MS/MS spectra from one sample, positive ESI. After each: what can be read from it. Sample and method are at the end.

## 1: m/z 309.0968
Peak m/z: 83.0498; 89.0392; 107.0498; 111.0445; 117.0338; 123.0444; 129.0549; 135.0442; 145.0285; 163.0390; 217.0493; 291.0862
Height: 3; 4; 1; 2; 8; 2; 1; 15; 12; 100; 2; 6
assignment: -; C7H5+; -; -; C8H5O+; -; -; C8H7O2+; C9H5O2+; C9H7O3+; -; C15H15O6+
Result: Ion formula C15H17O7+; adduct and structure open. Class: Cinnamic acids and derivatives. CE 27.5.

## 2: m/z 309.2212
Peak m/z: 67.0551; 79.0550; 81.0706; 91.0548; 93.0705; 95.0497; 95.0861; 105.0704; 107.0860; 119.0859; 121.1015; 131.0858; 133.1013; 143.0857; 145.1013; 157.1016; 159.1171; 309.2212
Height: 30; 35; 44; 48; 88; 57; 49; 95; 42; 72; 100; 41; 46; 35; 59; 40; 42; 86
assignment: C5H7+; C6H7+; C6H9+; C7H7+; C7H9+; C6H7O+; C7H11+; C8H9+; C8H11+; C9H11+; C9H13+; C10H11+; C10H13+; C11H11+; C11H13+; C12H13+; C12H15+; precursor
Result: Ion formula C22H29O+; adduct and structure open. CE 27.5.
Ranked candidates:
  CC(C=CC=C(C)C=CC1C(C)=CC(O)CC1(C)C)=CC=CC=O as [M+H-H2O]+ 19%
  CC(C=CC=C(C)C=CC=CC1=C(C)C=CCC1(C)C)=CC=O as [M+H]+ 11%
  2,6,11,15-tetramethyloctadeca-2,4,6,8,10,12,14,16-octaenal, CC=CC(C)=CC=CC(C)=CC=CC=C(C)C=CC=C(C)C=O as [M+H]+ 4%
  something else 66%

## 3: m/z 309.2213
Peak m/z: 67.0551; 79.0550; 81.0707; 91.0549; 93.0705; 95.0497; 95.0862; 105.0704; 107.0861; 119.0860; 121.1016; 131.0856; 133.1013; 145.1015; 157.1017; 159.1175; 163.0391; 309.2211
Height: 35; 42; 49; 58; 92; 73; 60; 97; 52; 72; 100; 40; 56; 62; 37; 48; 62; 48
assignment: C5H7+; C6H7+; C6H9+; C7H7+; C7H9+; C6H7O+; C7H11+; C8H9+; C8H11+; C9H11+; C9H13+; C10H11+; C10H13+; C11H13+; C12H13+; C12H15+; -; precursor
Result: Ion formula C22H29O+; adduct and structure open. CE 27.5.
Ranked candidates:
  CC(C=CC=C(C)C=CC1C(C)=CC(O)CC1(C)C)=CC=CC=O as [M+H-H2O]+ 19%
  CC(C=CC=C(C)C=CC=CC1=C(C)C=CCC1(C)C)=CC=O as [M+H]+ 11%
  2,6,11,15-tetramethyloctadeca-2,4,6,8,10,12,14,16-octaenal, CC=CC(C)=CC=CC(C)=CC=CC=C(C)C=CC=C(C)C=O as [M+H]+ 4%
  something else 66%

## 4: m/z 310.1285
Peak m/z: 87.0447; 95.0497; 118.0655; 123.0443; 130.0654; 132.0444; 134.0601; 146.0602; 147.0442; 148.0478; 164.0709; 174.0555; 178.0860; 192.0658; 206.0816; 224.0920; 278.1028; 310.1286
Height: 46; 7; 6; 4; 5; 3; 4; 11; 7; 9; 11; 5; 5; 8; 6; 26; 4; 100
assignment: C4H7O2+; C6H7O+; C8H8N+; C7H7O2+; C9H8N+; C8H6NO+; C8H8NO+; C9H8NO+; C9H7O2+; -; C9H10NO2+; C10H8NO2+; C10H12NO2+; C10H10NO3+; C11H12NO3+; C11H14NO4+; C14H16NO5+; precursor
Result: C15H20NO6+; most likely C15H19NO6 as [M+H]+. No structure assigned. CE 27.5.

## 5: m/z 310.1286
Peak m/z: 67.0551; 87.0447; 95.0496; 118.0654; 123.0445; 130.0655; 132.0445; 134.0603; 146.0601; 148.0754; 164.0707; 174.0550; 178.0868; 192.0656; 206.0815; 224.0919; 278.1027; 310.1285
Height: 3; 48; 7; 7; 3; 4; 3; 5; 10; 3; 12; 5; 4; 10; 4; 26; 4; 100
assignment: C5H7+; C4H7O2+; C6H7O+; C8H8N+; C7H7O2+; C9H8N+; C8H6NO+; C8H8NO+; C9H8NO+; C9H10NO+; C9H10NO2+; C10H8NO2+; C10H12NO2+; C10H10NO3+; C11H12NO3+; C11H14NO4+; C14H16NO5+; precursor
Result: C15H20NO6+; most likely C15H19NO6 as [M+H]+. No structure assigned. CE 27.5.

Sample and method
Species named by the depositors: Gardenia jasminoides
Acquired on: Q Exactive
Title: Reference metabolome of Gardenia jasminoides, several tissues, redundant spectra removed
